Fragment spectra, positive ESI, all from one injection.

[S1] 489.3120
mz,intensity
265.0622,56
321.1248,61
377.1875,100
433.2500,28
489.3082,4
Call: Ion C29H46O4P+, likely [M+H]+ of C29H45O4P; structure open. (p = 0.95). RT 11.8 min.
Peaks:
265.0622 = C13H14O4P+
321.1248 = C17H22O4P+ loss of C12H24
377.1875 = C21H30O4P+ loss of C8H16
433.2500 = C25H38O4P+ loss of C4H8
489.3082 = C29H46O4P+ precursor
Chance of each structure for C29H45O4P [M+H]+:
bis(2,4-ditert-butylphenyl) methyl phosphate, COP(=O)(Oc1ccc(C(C)(C)C)cc1C(C)(C)C)Oc1ccc(C(C)(C)C)cc1C(C)(C)C: 0.30
Cc1cc(C(C)(C)C)c(OP(=O)(O)Oc2ccc(C(C)(C)C)cc2C(C)(C)C)c(C(C)(C)C)c1 (in silico): 0.08
none of these: 0.62

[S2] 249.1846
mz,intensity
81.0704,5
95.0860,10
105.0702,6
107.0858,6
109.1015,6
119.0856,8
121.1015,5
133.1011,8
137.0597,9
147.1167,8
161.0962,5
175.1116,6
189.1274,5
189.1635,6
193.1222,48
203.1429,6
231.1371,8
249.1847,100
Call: Composition C16H25O2+; not identified further. (p = 0.99). RT 10.4 min.
Peaks:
81.0704 = C6H9+ loss of C10H16O2
95.0860 = C7H11+ loss of C9H14O2
105.0702 = C8H9+ loss of C8H16O2
107.0858 = C8H11+ loss of C8H14O2
109.1015 = C8H13+ loss of C8H12O2
119.0856 = C9H11+ loss of C7H14O2
137.0597 = C8H9O2+ loss of C8H16
147.1167 = C11H15+ loss of C5H10O2
175.1116 = C12H15O+ loss of C4H10O
189.1274 = C13H17O+ loss of C3H8O
189.1635 = C14H21+ loss of C2H4O2
193.1222 = C12H17O2+ loss of C4H8
203.1429 = C14H19O+ loss of C2H6O
249.1847 = C16H25O2+ precursor

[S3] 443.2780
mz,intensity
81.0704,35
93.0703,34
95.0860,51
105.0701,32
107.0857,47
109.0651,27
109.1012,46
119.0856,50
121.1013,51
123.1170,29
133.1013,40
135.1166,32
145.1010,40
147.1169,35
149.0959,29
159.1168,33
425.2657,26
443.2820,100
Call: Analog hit: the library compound | CC(C(=O)O)C1CCC2(C)C3C(=O)C=C4C(CCC(=O)C4(C)C)C3(C)CCC12C | [M+H]+ | delta +42.0106 | +C2H2O. (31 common, 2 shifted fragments) Likely C27H38O5, observed as [M+H]+. The scaffold is a hypothesis. RT 10.4 min.
Peaks:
81.0704 = C6H9+
93.0703 = C7H9+
95.0860 = C7H11+
105.0701 = C8H9+
107.0857 = C8H11+
109.0651 = C7H9O+
109.1012 = C8H13+
119.0856 = C9H11+
123.1170 = C9H15+
135.1166 = C10H15+
147.1169 = C11H15+
149.0959 = C10H13O+
159.1168 = C12H15+
443.2820 = C27H39O5+ precursor

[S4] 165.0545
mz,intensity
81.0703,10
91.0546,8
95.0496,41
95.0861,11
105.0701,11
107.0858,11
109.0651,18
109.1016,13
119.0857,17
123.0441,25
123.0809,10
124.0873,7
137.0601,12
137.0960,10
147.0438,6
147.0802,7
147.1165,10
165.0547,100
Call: Composition C9H9O3+; not identified further. (p = 1.00). RT 10.3 min.
Peaks:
81.0703 = C6H9+ loss of C3O3
91.0546 = C7H7+ loss of C2H2O3
95.0496 = C6H7O+ loss of C3H2O2
109.0651 = C7H9O+ loss of C2O2
123.0441 = C7H7O2+ loss of C2H2O
137.0601 = C8H9O2+ loss of CO
147.0438 = C9H7O2+ loss of H2O
165.0547 = C9H9O3+ precursor

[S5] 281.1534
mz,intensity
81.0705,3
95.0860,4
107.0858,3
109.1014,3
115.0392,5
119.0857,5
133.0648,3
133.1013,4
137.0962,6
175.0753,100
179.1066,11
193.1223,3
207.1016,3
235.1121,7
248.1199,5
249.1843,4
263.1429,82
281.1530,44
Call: Ion C19H21O2+, likely [M+H]+ of C19H20O2; structure open. (p = 0.81). RT 10.2 min.
Peaks:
119.0857 = C9H11+ loss of C10H10O2
137.0962 = C9H13O+ loss of C10H8O
175.0753 = C11H11O2+ loss of C8H10
179.1066 = C11H15O2+ loss of C8H6
235.1121 = C17H15O+ loss of C2H6O
263.1429 = C19H19O+ loss of H2O
281.1530 = C19H21O2+ precursor

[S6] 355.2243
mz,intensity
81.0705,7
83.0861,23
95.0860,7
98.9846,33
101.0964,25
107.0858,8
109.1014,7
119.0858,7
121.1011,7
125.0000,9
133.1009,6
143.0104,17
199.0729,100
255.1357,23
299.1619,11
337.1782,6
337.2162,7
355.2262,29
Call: Ion C16H36O6P+, likely [M+H]+ of C16H35O6P; structure open. (p = 0.95). RT 10.3 min.
Peaks:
81.0705 = C6H9+
83.0861 = C6H11+
95.0860 = C7H11+
98.9846 = H4O4P+
101.0964 = C6H13O+
107.0858 = C8H11+
109.1014 = C8H13+
119.0858 = C9H11+
125.0000 = C2H6O4P+
143.0104 = C2H8O5P+
199.0729 = C6H16O5P+ loss of C10H20O
255.1357 = C10H24O5P+ loss of C6H12O
299.1619 = C12H28O6P+ loss of C4H8
355.2262 = C16H36O6P+ precursor
Chance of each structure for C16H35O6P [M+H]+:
CCCCOCCOP(=O)(OCCCC)OCCOCCCC (in silico): 0.22
none of these: 0.78

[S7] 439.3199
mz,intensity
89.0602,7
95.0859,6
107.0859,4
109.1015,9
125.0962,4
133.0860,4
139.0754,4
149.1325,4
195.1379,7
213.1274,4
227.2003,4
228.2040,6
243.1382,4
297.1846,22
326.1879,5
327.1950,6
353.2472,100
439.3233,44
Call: Composition C29H43O3+; not identified further. (p = 0.97). RT 11.1 min.
Peaks:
95.0859 = C7H11+
109.1015 = C8H13+
139.0754 = C8H11O2+
149.1325 = C11H17+
195.1379 = C12H19O2+
213.1274 = C15H17O+
243.1382 = C16H19O2+ loss of C13H24O
297.1846 = C20H25O2+ loss of C9H18O
327.1950 = C21H27O3+ loss of C8H16
353.2472 = C24H33O2+ loss of C5H10O
439.3233 = C29H43O3+ precursor

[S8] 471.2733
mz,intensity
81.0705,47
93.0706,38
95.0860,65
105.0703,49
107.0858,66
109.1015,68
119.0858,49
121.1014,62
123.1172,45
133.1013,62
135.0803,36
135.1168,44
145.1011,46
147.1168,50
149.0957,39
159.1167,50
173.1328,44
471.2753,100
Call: Composition C28H39O6+; not identified further. (p = 0.99). RT 10.2 min.
Peaks:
81.0705 = C6H9+
93.0706 = C7H9+
95.0860 = C7H11+
105.0703 = C8H9+
107.0858 = C8H11+
109.1015 = C8H13+
119.0858 = C9H11+
123.1172 = C9H15+
135.1168 = C10H15+
147.1168 = C11H15+
149.0957 = C10H13O+
159.1167 = C12H15+
173.1328 = C13H17+
471.2753 = C28H39O6+ precursor

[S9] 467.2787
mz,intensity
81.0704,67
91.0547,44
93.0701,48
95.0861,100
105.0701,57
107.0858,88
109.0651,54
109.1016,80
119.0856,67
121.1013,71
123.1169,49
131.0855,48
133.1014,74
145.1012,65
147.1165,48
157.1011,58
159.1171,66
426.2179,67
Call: Composition C29H39O5+; not identified further. (p = 0.94). RT 10.7 min.
Peaks:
81.0704 = C6H9+
91.0547 = C7H7+
93.0701 = C7H9+
95.0861 = C7H11+
105.0701 = C8H9+
107.0858 = C8H11+
109.0651 = C7H9O+
109.1016 = C8H13+
119.0856 = C9H11+
123.1169 = C9H15+
131.0855 = C10H11+
147.1165 = C11H15+
157.1011 = C12H13+
159.1171 = C12H15+

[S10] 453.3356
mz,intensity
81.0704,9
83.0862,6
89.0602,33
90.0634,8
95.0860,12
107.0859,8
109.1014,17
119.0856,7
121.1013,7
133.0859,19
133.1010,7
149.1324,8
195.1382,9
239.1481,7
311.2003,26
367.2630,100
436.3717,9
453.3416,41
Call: Composition C30H45O3+; not identified further. (p = 0.99). RT 11.3 min.
Peaks:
81.0704 = C6H9+
83.0862 = C6H11+
95.0860 = C7H11+
107.0859 = C8H11+
109.1014 = C8H13+
119.0856 = C9H11+
149.1324 = C11H17+
195.1382 = C12H19O2+
311.2003 = C21H27O2+ loss of C9H18O
367.2630 = C25H35O2+ loss of C5H10O
453.3416 = C30H45O3+ precursor

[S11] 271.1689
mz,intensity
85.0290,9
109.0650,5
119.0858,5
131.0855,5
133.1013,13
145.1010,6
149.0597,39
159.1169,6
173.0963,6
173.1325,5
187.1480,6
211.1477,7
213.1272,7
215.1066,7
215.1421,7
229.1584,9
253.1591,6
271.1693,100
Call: Composition C18H23O2+; not identified further. (p = 1.00). RT 10.7 min.
Peaks:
85.0290 = C4H5O2+ loss of C14H18
109.0650 = C7H9O+ loss of C11H14O
119.0858 = C9H11+ loss of C9H12O2
131.0855 = C10H11+ loss of C8H12O2
149.0597 = C9H9O2+ loss of C9H14
159.1169 = C12H15+ loss of C6H8O2
173.1325 = C13H17+ loss of C5H6O2
187.1480 = C14H19+ loss of C4H4O2
211.1477 = C16H19+ loss of C2H4O2
213.1272 = C15H17O+ loss of C3H6O
215.1066 = C14H15O2+ loss of C4H8
229.1584 = C16H21O+ loss of C2H2O
253.1591 = C18H21O+ loss of H2O
271.1693 = C18H23O2+ precursor

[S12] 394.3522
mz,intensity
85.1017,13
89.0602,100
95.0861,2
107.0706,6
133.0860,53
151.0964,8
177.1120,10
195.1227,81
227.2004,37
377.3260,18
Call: Ion C21H48NO5+, likely [M+NH4]+ of C21H44O5; structure open. (p = 0.95). RT 11.0 min.
Peaks:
85.1017 = C6H13+
107.0706 = C4H11O3+
151.0964 = C6H15O4+
195.1227 = C8H19O5+ loss of C13H29N
377.3260 = C21H45O5+ loss of NH3
Chance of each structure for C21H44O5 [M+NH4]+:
2-[2-[2-(2-tridecoxyethoxy)ethoxy]ethoxy]ethanol, CCCCCCCCCCCCCOCCOCCOCCOCCO: 0.13
2-[2-[2-(2-tridecan-7-yloxyethoxy)ethoxy]ethoxy]ethanol, CCCCCCC(CCCCCC)OCCOCCOCCOCCO: 0.06
CCCCCCCCCCCC(C)OCCOCCOCCOCCO (in silico): 0.04
none of these: 0.77

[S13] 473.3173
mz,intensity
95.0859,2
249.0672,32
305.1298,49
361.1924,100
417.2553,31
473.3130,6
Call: Ion C29H46O3P+, likely [M+H]+ of C29H45O3P; structure open. Likely class: Benzene and substituted derivatives. (p = 0.92). RT 11.7 min.
Peaks:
249.0672 = C13H14O3P+
305.1298 = C17H22O3P+ loss of C12H24
361.1924 = C21H30O3P+ loss of C8H16
417.2553 = C25H38O3P+ loss of C4H8
473.3130 = C29H46O3P+ precursor
Chance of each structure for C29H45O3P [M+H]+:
CC(C)(C)c1ccc(OP(C)(=O)Oc2ccc(C(C)(C)C)cc2C(C)(C)C)c(C(C)(C)C)c1: 0.25
bis(2,4-ditert-butylphenyl) methyl phosphite, COP(Oc1ccc(C(C)(C)C)cc1C(C)(C)C)Oc1ccc(C(C)(C)C)cc1C(C)(C)C: 0.14
Cc1cc(C(C)(C)C)c(OP(O)Oc2ccc(C(C)(C)C)cc2C(C)(C)C)c(C(C)(C)C)c1: 0.11
none of these: 0.50

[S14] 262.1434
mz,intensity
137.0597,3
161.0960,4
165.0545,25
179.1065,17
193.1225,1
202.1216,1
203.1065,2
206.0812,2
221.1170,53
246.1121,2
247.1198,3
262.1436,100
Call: Composition C15H20NO3+; not identified further. (p = 0.99). RT 10.4 min.
Peaks:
137.0597 = C8H9O2+ loss of C7H11NO
165.0545 = C9H9O3+ loss of C6H11N
179.1065 = C11H15O2+ loss of C4H5NO
221.1170 = C13H17O3+ loss of C2H3N
262.1436 = C15H20NO3+ precursor

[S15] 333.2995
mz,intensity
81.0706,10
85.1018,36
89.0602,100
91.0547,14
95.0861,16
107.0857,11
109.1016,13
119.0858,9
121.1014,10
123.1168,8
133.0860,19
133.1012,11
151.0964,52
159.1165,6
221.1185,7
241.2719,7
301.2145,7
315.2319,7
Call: Ion C19H41O4+, likely [M+H]+ of C19H40O4; structure open. Likely class: Organooxygen compounds. (p = 0.95). RT 10.9 min.
Peaks:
81.0706 = C6H9+
85.1018 = C6H13+
91.0547 = C7H7+
95.0861 = C7H11+
107.0857 = C8H11+
109.1016 = C8H13+
119.0858 = C9H11+
123.1168 = C9H15+
151.0964 = C6H15O4+ loss of C13H26
Chance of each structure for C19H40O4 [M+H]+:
2-[2-(2-tridecoxyethoxy)ethoxy]ethanol, CCCCCCCCCCCCCOCCOCCOCCO: 0.51
none of these: 0.49

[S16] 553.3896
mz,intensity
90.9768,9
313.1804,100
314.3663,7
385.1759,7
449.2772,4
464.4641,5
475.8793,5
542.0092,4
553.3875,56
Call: Ion C30H58NaO5S+, likely [M+Na]+ of C30H58O5S; structure open. Another ion of the same compound would help confirm this. (p = 0.91). RT 13.1 min.
Peaks:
313.1804 = C15H30NaO3S+
553.3875 = C30H58NaO5S+ precursor

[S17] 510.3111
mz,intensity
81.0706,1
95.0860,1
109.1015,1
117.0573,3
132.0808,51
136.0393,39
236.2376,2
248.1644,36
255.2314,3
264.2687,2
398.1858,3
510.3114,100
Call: [M+H]+ of Cyasorb (C33H39N3O2); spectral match. CCCCCCCCOc1ccc(-c2nc(-c3ccc(C)cc3C)nc(-c3ccc(C)cc3C)n2)c(O)c1. RT 12.5 min.
Peaks:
132.0808 = C9H10N+
136.0393 = C7H6NO2+
248.1644 = C15H22NO2+
398.1858 = C25H24N3O2+ loss of C8H16
510.3114 = C33H40N3O2+ precursor

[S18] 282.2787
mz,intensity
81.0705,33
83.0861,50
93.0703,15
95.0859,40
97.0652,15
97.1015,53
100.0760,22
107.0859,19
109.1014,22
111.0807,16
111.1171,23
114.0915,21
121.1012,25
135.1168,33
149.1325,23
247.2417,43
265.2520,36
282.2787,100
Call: Composition C18H36NO+; not identified further. May be an in-source fragment. (p = 1.00). RT 11.2 min.
Peaks:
81.0705 = C6H9+
83.0861 = C6H11+ loss of C12H25NO
93.0703 = C7H9+ loss of C11H27NO
95.0859 = C7H11+ loss of C11H25NO
97.0652 = C6H9O+ loss of C12H27N
97.1015 = C7H13+ loss of C11H23NO
100.0760 = C5H10NO+ loss of C13H26
107.0859 = C8H11+ loss of C10H25NO
109.1014 = C8H13+ loss of C10H23NO
111.0807 = C7H11O+ loss of C11H25N
111.1171 = C8H15+ loss of C10H21NO
114.0915 = C6H12NO+ loss of C12H24
135.1168 = C10H15+ loss of C8H21NO
149.1325 = C11H17+ loss of C7H19NO
247.2417 = C18H31+ loss of H2O + NH3
265.2520 = C18H33O+ loss of NH3
282.2787 = C18H36NO+ precursor

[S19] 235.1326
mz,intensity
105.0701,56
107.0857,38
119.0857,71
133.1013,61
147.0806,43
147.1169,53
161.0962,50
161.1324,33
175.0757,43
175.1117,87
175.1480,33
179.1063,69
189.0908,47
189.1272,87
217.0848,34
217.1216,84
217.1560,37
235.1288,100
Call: Level 3: related to the [M+H-2H2O]+ ion of artemisinin, CC1CCC2C(C)C(=O)OC3OC4(C)CCC1C32OO4, with -C (-12.0000 Da). (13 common, 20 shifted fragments) Ion formula C14H19O3+. The link is tentative. RT 13.9 min.
Peaks:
105.0701 = C8H9+ loss of C6H10O3
107.0857 = C8H11+ loss of C6H8O3
119.0857 = C9H11+ loss of C5H8O3
147.0806 = C10H11O+ loss of C4H8O2
147.1169 = C11H15+ loss of C3H4O3
161.1324 = C12H17+ loss of C2H2O3
175.1117 = C12H15O+ loss of C2H4O2
179.1063 = C11H15O2+ loss of C3H4O
189.0908 = C12H13O2+ loss of C2H6O
189.1272 = C13H17O+ loss of CH2O2
217.1216 = C14H17O2+ loss of H2O

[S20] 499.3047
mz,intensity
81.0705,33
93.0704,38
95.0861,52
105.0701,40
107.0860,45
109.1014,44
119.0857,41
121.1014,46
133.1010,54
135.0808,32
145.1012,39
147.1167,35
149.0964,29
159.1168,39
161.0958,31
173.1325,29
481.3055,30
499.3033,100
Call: Composition C30H43O6+; not identified further. (p = 1.00). RT 10.3 min.
Peaks:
81.0705 = C6H9+
93.0704 = C7H9+
95.0861 = C7H11+
105.0701 = C8H9+
107.0860 = C8H11+
109.1014 = C8H13+
119.0857 = C9H11+
147.1167 = C11H15+
149.0964 = C10H13O+
159.1168 = C12H15+
173.1325 = C13H17+
499.3033 = C30H43O6+ precursor

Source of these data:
Source given for the study: environmental samples
Instrument: Q Exactive
Preparation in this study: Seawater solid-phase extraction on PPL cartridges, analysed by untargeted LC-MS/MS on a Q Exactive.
Extract: PPL solid-phase extraction
Material: coastal sea water DOM
Dataset: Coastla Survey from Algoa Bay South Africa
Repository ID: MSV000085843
